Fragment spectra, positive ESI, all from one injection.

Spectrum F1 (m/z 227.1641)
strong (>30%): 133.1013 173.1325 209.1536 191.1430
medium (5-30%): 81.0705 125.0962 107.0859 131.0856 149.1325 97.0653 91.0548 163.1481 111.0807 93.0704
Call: Composition C13H23O3+; not identified further. Observed at 489 s.
Assigned peaks: 81.0705 C6H9+; 91.0548 C7H7+; 93.0704 C7H9+; 97.0653 C6H9O+; 107.0859 C8H11+; 111.0807 C7H11O+; 125.0962 C8H13O+; 131.0856 C10H11+ loss of C3H12O3; 149.1325 C11H17+ loss of C2H6O3; 163.1481 C12H19+ loss of CH2O2 + H2O; 173.1325 C13H17+ loss of 3 H2O; 191.1430 C13H19O+ loss of 2 H2O; 209.1536 C13H21O2+ loss of H2O

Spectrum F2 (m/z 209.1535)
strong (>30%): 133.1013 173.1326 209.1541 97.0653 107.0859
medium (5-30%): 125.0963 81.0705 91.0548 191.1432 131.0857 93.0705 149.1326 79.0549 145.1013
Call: Composition C13H21O2+; not identified further. Observed at 490 s.
Assigned peaks: 79.0549 C6H7+; 81.0705 C6H9+; 91.0548 C7H7+; 93.0705 C7H9+; 97.0653 C6H9O+; 107.0859 C8H11+; 125.0963 C8H13O+ loss of C5H8O; 131.0857 C10H11+ loss of C3H10O2; 149.1326 C11H17+ loss of C2H4O2; 173.1326 C13H17+ loss of 2 H2O; 191.1432 C13H19O+ loss of H2O; 209.1541 C13H21O2+ (precursor)

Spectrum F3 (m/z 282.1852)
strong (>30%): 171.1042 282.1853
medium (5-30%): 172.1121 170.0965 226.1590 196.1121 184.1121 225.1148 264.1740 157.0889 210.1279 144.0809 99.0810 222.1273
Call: Composition C19H24NO+; not identified further. Observed at 490 s.
Assigned peaks: 99.0810 C6H11O+; 144.0809 C10H10N+; 170.0965 C12H12N+; 171.1042 C12H13N+•; 172.1121 C12H14N+; 184.1121 C13H14N+ loss of C6H10O; 196.1121 C14H14N+ loss of C5H10O; 210.1279 C15H16N+ loss of C4H8O; 225.1148 C15H15NO+•; 226.1590 C16H20N+ loss of C3H4O; 282.1853 C19H24NO+ (precursor)

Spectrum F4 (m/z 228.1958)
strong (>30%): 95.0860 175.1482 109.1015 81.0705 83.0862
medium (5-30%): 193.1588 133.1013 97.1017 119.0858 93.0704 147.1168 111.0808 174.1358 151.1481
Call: Composition C13H26NO2+; not identified further. Class: Fatty Acyls. Observed at 490 s.
Assigned peaks: 81.0705 C6H9+; 83.0862 C6H11+; 93.0704 C7H9+; 95.0860 C7H11+; 97.1017 C7H13+; 109.1015 C8H13+; 111.0808 C7H11O+; 119.0858 C9H11+; 147.1168 C11H15+ loss of C2H11NO2; 151.1481 C11H19+ loss of C2H7NO2; 175.1482 C13H19+ loss of 2 H2O + NH3; 193.1588 C13H21O+ loss of H2O + NH3

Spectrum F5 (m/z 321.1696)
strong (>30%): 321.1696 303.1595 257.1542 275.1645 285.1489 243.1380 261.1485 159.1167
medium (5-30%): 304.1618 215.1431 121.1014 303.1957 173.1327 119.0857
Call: Ion C18H25O5+, likely [M+H]+ of C18H24O5; structure open. Observed at 490 s.
Assigned peaks: 119.0857 C9H11+; 121.1014 C9H13+; 159.1167 C12H15+; 173.1327 C13H17+; 215.1431 C15H19O+; 243.1380 C16H19O2+ loss of C2H6O3; 257.1542 C17H21O2+ loss of CH2O2 + H2O; 261.1485 C16H21O3+ loss of C2H4O2; 275.1645 C17H23O3+ loss of CH2O2; 285.1489 C18H21O3+ loss of 2 H2O; 303.1595 C18H23O4+ loss of H2O; 321.1696 C18H25O5+ (precursor)

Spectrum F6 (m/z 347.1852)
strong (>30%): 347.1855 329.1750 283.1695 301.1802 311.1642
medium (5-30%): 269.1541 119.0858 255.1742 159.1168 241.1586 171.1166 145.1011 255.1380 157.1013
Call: Composition C20H27O5+; not identified further. Observed at 491 s.
Assigned peaks: 119.0858 C9H11+; 159.1168 C12H15+; 171.1166 C13H15+; 241.1586 C17H21O+; 255.1380 C17H19O2+ loss of C3H8O3; 269.1541 C18H21O2+ loss of C2H6O3; 283.1695 C19H23O2+ loss of CH2O2 + H2O; 301.1802 C19H25O3+ loss of CH2O2; 311.1642 C20H23O3+ loss of 2 H2O; 329.1750 C20H25O4+ loss of H2O; 347.1855 C20H27O5+ (precursor)

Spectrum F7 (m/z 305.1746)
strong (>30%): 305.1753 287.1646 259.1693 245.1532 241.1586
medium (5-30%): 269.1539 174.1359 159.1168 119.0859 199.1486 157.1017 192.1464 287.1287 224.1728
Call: Composition C18H25O4+; not identified further. Observed at 492 s.
Assigned peaks: 119.0859 C9H11+; 159.1168 C12H15+; 199.1486 C15H19+; 241.1586 C17H21O+ loss of CH2O2 + H2O; 259.1693 C17H23O2+ loss of CH2O2; 269.1539 C18H21O2+ loss of 2 H2O; 287.1646 C18H23O3+ loss of H2O; 305.1753 C18H25O4+ (precursor)

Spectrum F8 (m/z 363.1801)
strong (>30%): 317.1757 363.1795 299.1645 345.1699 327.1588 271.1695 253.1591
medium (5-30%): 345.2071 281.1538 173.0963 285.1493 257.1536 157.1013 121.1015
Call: Composition C20H27O6+; not identified further. Observed at 493 s.
Assigned peaks: 121.1015 C9H13+; 253.1591 C18H21O+; 257.1536 C17H21O2+; 271.1695 C18H23O2+ loss of C2H4O4; 281.1538 C19H21O2+ loss of CH6O4; 285.1493 C18H21O3+ loss of C2H6O3; 299.1645 C19H23O3+ loss of CH2O2 + H2O; 317.1757 C19H25O4+ loss of CH2O2; 345.1699 C20H25O5+ loss of H2O; 363.1795 C20H27O6+ (precursor)

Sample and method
Source given for the study: environmental samples
Mass spectrometer: Q Exactive
Preparation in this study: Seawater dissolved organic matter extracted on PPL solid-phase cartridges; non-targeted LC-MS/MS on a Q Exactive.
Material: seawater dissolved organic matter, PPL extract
Extract: PPL solid-phase extraction
Setting: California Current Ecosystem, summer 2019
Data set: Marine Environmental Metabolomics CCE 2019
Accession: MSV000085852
